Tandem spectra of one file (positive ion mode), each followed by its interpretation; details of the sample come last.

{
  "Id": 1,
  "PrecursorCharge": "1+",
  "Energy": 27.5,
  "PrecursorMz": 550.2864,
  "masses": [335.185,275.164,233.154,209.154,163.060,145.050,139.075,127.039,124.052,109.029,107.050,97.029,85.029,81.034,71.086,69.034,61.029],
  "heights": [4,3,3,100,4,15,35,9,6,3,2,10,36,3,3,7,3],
  "ann": ["","","","C13H21O2+","C6H11O5+","C6H9O4+","C8H11O2+","C6H7O3+","","","","C5H5O2+","C4H5O2+","","","C4H5O+",""]
}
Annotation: Likely formula C25H40O12 ([M+NH4]+, ion C25H44NO12+). (p = 0.99).

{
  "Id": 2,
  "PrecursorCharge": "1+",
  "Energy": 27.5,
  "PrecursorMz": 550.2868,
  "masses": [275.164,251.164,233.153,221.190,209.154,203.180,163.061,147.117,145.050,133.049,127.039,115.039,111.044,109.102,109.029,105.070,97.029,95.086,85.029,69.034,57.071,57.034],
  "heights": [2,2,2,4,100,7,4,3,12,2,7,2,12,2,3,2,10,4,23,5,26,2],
  "ann": ["C17H23O3+","C15H23O3+","C15H21O2+","","C13H21O2+","","C6H11O5+","","C6H9O4+","","C6H7O3+","","","","C6H5O2+","","C5H5O2+","","C4H5O2+","C4H5O+","","C3H5O+"]
}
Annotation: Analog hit: Orcinol gentiobioside | Cc1cc(O)cc(OC2OC(COC3OC(CO)C(O)C(O)C3O)C(O)C(O)C2O)c1 | [M+NH4]+ | delta +84.0939 | +C6H12. Likely C25H40O12, observed as [M+NH4]+. The scaffold is a hypothesis.

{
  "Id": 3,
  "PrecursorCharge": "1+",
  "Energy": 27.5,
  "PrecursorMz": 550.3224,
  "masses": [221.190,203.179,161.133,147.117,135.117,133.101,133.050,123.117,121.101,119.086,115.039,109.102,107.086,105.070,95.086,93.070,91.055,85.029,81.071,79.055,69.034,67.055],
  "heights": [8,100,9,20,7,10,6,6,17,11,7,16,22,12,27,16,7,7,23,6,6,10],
  "ann": ["C15H25O+","C15H23+","C12H17+","C11H15+","C10H15+","C10H13+","C5H9O4+","C9H15+","C9H13+","C9H11+","C5H7O3+","C8H13+","C8H11+","C8H9+","C7H11+","C7H9+","C7H7+","C4H5O2+","C6H9+","C6H7+","C4H5O+","C5H7+"]
}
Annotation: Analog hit: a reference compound | CC(O)C=CC1C(C)CC(OC2OC(COC3OCC(O)(CO)C3O)C(O)C(O)C2O)CC1(C)C | [M+NH4]+ | delta +26.0157 | +C2H2. Formula C26H44O11, [M+NH4]+. Probably C2H2 more (two carbons and a double bond); the site is not known. The link is tentative.

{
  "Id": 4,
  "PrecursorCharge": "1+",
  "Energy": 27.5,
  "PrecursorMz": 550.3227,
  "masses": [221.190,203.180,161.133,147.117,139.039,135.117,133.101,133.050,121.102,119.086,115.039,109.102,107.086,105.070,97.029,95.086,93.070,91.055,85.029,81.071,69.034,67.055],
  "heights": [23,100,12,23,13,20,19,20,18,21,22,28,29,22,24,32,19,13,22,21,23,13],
  "ann": ["C15H25O+","C15H23+","C12H17+","C11H15+","","C10H15+","C10H13+","C5H9O4+","C9H13+","C9H11+","C5H7O3+","C8H13+","C8H11+","C8H9+","C5H5O2+","C7H11+","C7H9+","C7H7+","C4H5O2+","C6H9+","C4H5O+","C5H7+"]
}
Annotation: Level 3: related to the [M+NH4]+ ion of a known compound, CC(O)C=CC1C(C)CC(OC2OC(COC3OCC(O)(CO)C3O)C(O)C(O)C2O)CC1(C)C, with +C2H2 (+26.0157 Da). Ion C26H48NO11+, neutral C26H44O11. Probably C2H2 more (two carbons and a double bond); the site is not known. The formula is firmer than the structure.

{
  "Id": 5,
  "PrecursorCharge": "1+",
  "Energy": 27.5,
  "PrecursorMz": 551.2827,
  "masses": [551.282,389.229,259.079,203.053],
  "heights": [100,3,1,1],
  "ann": ["precursor","C21H34NaO5+","C9H16NaO7+","C6H12NaO6+"]
}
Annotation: Likely formula C27H44O10 ([M+Na]+, ion C27H44NaO10+). (p = 0.99).
Candidates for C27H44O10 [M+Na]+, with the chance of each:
  CCC=CCC1C(=O)C=CC1CCCCCCCC(=O)OCC(O)COC1OC(CO)C(O)C(O)C1O (0.24)
  other (0.76)

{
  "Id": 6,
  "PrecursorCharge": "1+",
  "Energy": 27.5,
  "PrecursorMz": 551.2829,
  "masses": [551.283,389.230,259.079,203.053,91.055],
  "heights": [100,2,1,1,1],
  "ann": ["precursor","C21H34NaO5+","C9H16NaO7+","C6H12NaO6+",""]
}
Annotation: Likely formula C27H44O10 ([M+Na]+, ion C27H44NaO10+). (p = 0.99).
Candidates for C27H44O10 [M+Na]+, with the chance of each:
  CCC=CCC1C(=O)C=CC1CCCCCCCC(=O)OCC(O)COC1OC(CO)C(O)C(O)C1O (0.24)
  other (0.76)

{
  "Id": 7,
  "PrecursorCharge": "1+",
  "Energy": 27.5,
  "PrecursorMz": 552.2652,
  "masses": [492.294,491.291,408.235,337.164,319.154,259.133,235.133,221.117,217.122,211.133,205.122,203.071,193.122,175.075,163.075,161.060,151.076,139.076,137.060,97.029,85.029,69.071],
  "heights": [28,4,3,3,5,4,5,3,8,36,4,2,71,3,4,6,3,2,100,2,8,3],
  "ann": ["","","","","","","C14H19O3+","","C14H17O2+","C12H19O3+","","","C12H17O2+","","C10H11O2+","C10H9O2+","","","C8H9O2+","","C4H5O2+",""]
}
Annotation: Likely formula C24H38O13 ([M+NH4]+, ion C24H42NO13+). (p = 0.98).

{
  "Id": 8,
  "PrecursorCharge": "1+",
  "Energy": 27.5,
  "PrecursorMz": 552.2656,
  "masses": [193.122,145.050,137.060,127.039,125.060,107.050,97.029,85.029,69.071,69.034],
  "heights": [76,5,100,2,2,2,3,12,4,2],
  "ann": ["C12H17O2+","C6H9O4+","C8H9O2+","","","","","C4H5O2+","",""]
}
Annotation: Likely formula C24H38O13 ([M+NH4]+, ion C24H42NO13+). (p = 1.00).

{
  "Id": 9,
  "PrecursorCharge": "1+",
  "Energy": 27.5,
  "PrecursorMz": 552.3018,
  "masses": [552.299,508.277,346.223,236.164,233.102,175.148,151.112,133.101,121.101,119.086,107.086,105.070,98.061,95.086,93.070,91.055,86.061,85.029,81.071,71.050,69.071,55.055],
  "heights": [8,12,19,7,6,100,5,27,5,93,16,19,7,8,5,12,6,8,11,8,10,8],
  "ann": ["precursor","C23H42NO11+","C17H32NO6+","C14H22NO2+","C10H17O6+","C13H19+","C10H15O+","C10H13+","C9H13+","C9H11+","C8H11+","C8H9+","","C7H11+","C7H9+","C7H7+","","C4H5O2+","C6H9+","C4H7O+","C5H9+","C4H7+"]
}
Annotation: Likely formula C25H42O12 ([M+NH4]+, ion C25H46NO12+). Class: Prenol lipids. (p = 0.98).
Candidates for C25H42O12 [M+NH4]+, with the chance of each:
  CC1=C(C=CC(C)OC2OC(CO)C(O)C(O)C2O)C(C)(C)CC(OC2OC(CO)C(O)C(O)C2O)C1 (0.17)
  3-hydroxy-beta-ionol 3-[glucosyl-(1->6)-glucoside], CC1=C(C=CC(C)O)C(C)(C)CC(OC2OC(COC3OC(CO)C(O)C(O)C3O)C(O)C(O)C2O)C1 (0.09)
  other (0.74)

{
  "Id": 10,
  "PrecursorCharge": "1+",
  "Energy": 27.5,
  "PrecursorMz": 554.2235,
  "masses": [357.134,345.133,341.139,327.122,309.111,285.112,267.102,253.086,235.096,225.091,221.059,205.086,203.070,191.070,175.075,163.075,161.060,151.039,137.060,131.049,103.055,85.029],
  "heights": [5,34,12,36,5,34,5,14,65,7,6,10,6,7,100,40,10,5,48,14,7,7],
  "ann": ["C20H21O6+","C19H21O6+","C20H21O5+","C19H19O5+","","C17H17O4+","C17H15O3+","C16H13O3+","C13H15O4+","C15H13O2+","C15H9O2+","C12H13O3+","C12H11O3+","C11H11O3+","C11H11O2+","C10H11O2+","C10H9O2+","C8H7O3+","C8H9O2+","C9H7O+","C8H7+","C4H5O2+"]
}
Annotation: Likely formula C26H32O12 ([M+NH4]+, ion C26H36NO12+). (p = 0.96).
Candidates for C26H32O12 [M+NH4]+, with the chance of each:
  COc1cc(C2Oc3c(OC)cc(CCC(=O)O)cc3C2COC2OC(CO)C(O)C(O)C2O)ccc1O (in silico) (0.08)
  1-Hydroxypinoresinol 1-O-glucoside, COc1cc(C2OCC3(OC4OC(CO)C(O)C(O)C4O)C(c4ccc(O)c(OC)c4)OCC23)ccc1O (0.06)
  other (0.86)

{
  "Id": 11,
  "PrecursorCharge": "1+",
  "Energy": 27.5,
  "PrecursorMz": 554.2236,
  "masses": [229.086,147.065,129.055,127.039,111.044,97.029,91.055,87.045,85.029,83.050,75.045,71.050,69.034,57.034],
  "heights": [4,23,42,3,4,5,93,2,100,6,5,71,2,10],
  "ann": ["C14H13O3+","C6H11O4+","C6H9O3+","","","C5H5O2+","C7H7+","","C4H5O2+","C5H7O+","C3H7O2+","C4H7O+","","C3H5O+"]
}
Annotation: Likely formula C26H32O12 ([M+NH4]+, ion C26H36NO12+). (p = 1.00).

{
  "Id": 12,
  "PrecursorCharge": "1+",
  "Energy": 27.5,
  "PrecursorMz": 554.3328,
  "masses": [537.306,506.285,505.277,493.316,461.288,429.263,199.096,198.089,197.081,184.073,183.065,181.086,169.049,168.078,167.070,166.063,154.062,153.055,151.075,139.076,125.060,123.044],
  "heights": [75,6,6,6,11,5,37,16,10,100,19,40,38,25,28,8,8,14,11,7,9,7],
  "ann": ["C29H45O9+","","","C28H45O7+","","C26H37O5+","C10H15O4+","C10H14O4+•","C10H13O4+","C9H12O4+•","C9H11O4+","C10H13O3+","C8H9O4+","C9H12O3+•","C9H11O3+","","","C8H9O3+","C9H11O2+","C8H11O2+","C7H9O2+","C7H7O2+"]
}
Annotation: Best formula C29H44O9 as [M+NH4]+; not identified further.

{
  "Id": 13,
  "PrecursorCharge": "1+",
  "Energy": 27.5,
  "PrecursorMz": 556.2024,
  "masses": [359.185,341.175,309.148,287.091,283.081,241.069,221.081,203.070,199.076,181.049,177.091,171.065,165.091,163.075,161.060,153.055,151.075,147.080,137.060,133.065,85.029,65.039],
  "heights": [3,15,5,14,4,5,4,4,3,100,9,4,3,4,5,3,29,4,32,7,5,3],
  "ann": ["","C21H25O4+","C20H21O3+","C16H15O5+","C13H15O7+","","C12H13O4+","C12H11O3+","","C9H9O4+","C11H13O2+","","","C10H11O2+","C10H9O2+","","C9H11O2+","C10H11O+","C8H9O2+","C9H9O+","C4H5O2+",""]
}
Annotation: Likely formula C25H30O13 ([M+NH4]+, ion C25H34NO13+). Class: Tannins. (p = 0.98).

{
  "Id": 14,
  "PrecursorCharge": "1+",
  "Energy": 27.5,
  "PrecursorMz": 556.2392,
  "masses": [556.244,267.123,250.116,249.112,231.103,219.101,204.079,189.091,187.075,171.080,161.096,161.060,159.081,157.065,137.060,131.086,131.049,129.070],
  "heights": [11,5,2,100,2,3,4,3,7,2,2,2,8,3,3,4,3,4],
  "ann": ["precursor","C14H19O5+","","C14H17O4+","","","","","C12H11O2+","","","","C11H11O+","","","C10H11+","","C10H9+"]
}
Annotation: Likely formula C26H34O12 ([M+NH4]+, ion C26H38NO12+). Class: Lignan glycosides. (p = 1.00).

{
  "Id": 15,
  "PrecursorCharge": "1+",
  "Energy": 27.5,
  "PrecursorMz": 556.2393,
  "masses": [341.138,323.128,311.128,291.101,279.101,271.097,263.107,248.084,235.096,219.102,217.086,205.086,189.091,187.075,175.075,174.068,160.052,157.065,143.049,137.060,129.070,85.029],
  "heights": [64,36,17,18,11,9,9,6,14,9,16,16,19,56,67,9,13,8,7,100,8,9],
  "ann": ["","","","C19H15O3+","C18H15O3+","C16H15O4+","C18H15O2+","","C13H15O4+","C13H15O3+","C13H13O3+","C12H13O3+","C12H13O2+","C12H11O2+","C11H11O2+","","C10H8O2+•","C11H9O+","C10H7O+","C8H9O2+","C10H9+",""]
}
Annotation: [M+NH4]+ of C26H34O12; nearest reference COc1cc(C(O)C2COC(c3ccc(OC4OC(CO)C(O)C(O)C4O)c(OC)c3)C2CO)ccc1O, or a close isomer. The spectrum does not separate it from Cycloolivil glucoside (COc1cc2c(cc1O)C(c1ccc(OC3OC(CO)C(O)C(O)C3O)c(OC)c1)C(CO)C(O)(CO)C2). (Lignans, neolignans and related compounds / Lignan glycosides).

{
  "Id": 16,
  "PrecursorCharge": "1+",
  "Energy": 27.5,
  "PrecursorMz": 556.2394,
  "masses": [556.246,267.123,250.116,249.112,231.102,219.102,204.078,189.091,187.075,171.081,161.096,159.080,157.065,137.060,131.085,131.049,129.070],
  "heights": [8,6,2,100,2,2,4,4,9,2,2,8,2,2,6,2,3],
  "ann": ["","C14H19O5+","","C14H17O4+","","","","","C12H11O2+","","","C11H11O+","","","C10H11+","",""]
}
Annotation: Likely formula C26H34O12 ([M+NH4]+, ion C26H38NO12+). Class: Lignan glycosides. (p = 1.00).

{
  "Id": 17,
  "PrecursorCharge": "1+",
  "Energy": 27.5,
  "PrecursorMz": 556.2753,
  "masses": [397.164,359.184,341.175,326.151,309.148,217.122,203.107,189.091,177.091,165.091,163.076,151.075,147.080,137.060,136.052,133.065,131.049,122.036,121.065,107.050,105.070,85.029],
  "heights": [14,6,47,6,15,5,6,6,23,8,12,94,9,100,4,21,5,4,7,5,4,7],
  "ann": ["","","","","","C14H17O2+","C13H15O2+","C12H13O2+","C11H13O2+","C10H13O2+","C10H11O2+","C9H11O2+","C10H11O+","C8H9O2+","","C9H9O+","C9H7O+","","C8H9O+","C7H7O+","C8H9+","C4H5O2+"]
}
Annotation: Likely formula C27H38O11 ([M+NH4]+, ion C27H42NO11+). Class: Lignan glycosides. (p = 0.99).

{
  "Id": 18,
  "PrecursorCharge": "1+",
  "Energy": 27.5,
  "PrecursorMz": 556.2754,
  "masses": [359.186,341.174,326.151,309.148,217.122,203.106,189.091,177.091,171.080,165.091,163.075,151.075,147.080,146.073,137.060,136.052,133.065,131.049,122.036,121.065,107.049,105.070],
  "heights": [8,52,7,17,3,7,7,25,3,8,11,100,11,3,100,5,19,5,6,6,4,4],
  "ann": ["C21H27O5+","","","","","C13H15O2+","C12H13O2+","C11H13O2+","","C10H13O2+","C10H11O2+","C9H11O2+","C10H11O+","","C8H9O2+","","C9H9O+","C9H7O+","","C8H9O+","C7H7O+","C8H9+"]
}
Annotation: Likely formula C27H38O11 ([M+NH4]+, ion C27H42NO11+). Class: Lignan glycosides. (p = 1.00).

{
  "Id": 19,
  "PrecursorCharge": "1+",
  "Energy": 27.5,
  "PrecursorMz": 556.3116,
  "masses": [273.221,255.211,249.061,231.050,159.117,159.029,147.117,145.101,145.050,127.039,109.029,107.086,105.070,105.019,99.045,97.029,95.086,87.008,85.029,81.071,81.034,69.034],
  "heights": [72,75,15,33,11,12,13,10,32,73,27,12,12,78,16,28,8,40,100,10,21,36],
  "ann": ["C19H29O+","C19H27+","C9H13O8+","C9H11O7+","C12H15+","C6H7O5+","C11H15+","C11H13+","C6H9O4+","C6H7O3+","C6H5O2+","C8H11+","C8H9+","C3H5O4+","C5H7O2+","C5H5O2+","C7H11+","C3H3O3+","C4H5O2+","C6H9+","C5H5O+","C4H5O+"]
}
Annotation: Likely formula C28H42O10 ([M+NH4]+, ion C28H46NO10+). (p = 0.98).
Candidates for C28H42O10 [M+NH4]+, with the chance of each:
  CC12CCC3C(CCC4CC(OC5OC(COC(=O)CC(=O)O)C(O)C(O)C5O)CCC43C)C1CCC2=O (in silico) (0.12)
  other (0.88)

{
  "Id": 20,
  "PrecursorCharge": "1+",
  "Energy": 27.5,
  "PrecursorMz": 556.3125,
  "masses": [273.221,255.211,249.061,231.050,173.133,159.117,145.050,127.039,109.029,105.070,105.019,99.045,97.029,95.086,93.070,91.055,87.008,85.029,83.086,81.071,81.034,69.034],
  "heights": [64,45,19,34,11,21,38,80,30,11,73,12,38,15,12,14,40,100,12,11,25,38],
  "ann": ["C19H29O+","C19H27+","C9H13O8+","C9H11O7+","C13H17+","C12H15+","C6H9O4+","C6H7O3+","C6H5O2+","C8H9+","C3H5O4+","C5H7O2+","C5H5O2+","C7H11+","C7H9+","C7H7+","C3H3O3+","C4H5O2+","C6H11+","C6H9+","C5H5O+","C4H5O+"]
}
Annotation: Likely formula C28H42O10 ([M+NH4]+, ion C28H46NO10+). (p = 0.98).
Candidates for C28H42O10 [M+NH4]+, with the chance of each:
  CC12CCC3C(CCC4CC(OC5OC(COC(=O)CC(=O)O)C(O)C(O)C5O)CCC43C)C1CCC2=O (in silico) (0.12)
  other (0.88)

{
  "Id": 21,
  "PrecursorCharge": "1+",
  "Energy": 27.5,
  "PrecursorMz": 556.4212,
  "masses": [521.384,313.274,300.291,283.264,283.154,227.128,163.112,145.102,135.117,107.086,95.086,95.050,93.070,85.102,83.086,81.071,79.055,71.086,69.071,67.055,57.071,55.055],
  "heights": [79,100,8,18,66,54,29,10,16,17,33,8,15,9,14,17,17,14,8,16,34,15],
  "ann": ["C31H53O6+","C19H37O3+","C18H38NO2+","C18H35O2+","C15H23O5+","C12H19O4+","C11H15O+","C11H13+","C10H15+","C8H11+","C7H11+","C6H7O+","C7H9+","C6H13+","C6H11+","C6H9+","C6H7+","C5H11+","C5H9+","C5H7+","C4H9+","C4H7+"]
}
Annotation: Likely formula C31H54O7 ([M+NH4]+, ion C31H58NO7+). Class: Glycerolipids. (p = 0.96).

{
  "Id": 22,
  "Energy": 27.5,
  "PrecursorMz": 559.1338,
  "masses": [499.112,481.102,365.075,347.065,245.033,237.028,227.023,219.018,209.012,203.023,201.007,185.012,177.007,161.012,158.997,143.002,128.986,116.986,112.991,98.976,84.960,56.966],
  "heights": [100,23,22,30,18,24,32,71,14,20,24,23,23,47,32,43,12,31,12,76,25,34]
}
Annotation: Unknown.

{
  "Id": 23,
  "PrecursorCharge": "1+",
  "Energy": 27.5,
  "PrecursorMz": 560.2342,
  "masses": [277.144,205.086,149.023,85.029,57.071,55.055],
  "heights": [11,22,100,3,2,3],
  "ann": ["C16H21O4+","C12H13O3+","C8H5O3+","","",""]
}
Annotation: Likely formula C25H34O13 ([M+NH4]+, ion C25H38NO13+). (p = 0.97).

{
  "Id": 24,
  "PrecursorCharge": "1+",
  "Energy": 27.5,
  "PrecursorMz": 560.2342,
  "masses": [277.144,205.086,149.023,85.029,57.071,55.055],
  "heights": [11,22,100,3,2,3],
  "ann": ["C16H21O4+","C12H13O3+","C8H5O3+","","",""]
}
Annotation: Likely formula C25H34O13 ([M+NH4]+, ion C25H38NO13+). (p = 0.97).

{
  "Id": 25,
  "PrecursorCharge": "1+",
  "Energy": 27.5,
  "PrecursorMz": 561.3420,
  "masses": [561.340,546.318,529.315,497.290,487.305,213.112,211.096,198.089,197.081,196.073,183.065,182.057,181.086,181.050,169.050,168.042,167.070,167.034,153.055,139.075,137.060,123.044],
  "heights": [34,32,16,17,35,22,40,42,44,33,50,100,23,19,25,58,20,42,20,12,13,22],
  "ann": ["precursor","C31H46O8+•","C31H45O7+","C30H41O6+","C29H43O6+","C11H17O4+","C11H15O4+","C10H14O4+•","C10H13O4+","C10H12O4+•","C9H11O4+","C9H10O4+•","C10H13O3+","C9H9O4+","C8H9O4+","C8H8O4+•","C9H11O3+","C8H7O4+","C8H9O3+","C8H11O2+","C8H9O2+","C7H7O2+"]
}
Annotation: Likely formula C32H48O8 ([M+H]+, ion C32H49O8+). (p = 0.91).

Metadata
Organism listed for the study: Ardisia japonica
MS platform: Q Exactive
Title: Reference metabolome of Ardisia japonica, several tissues, redundant spectra removed
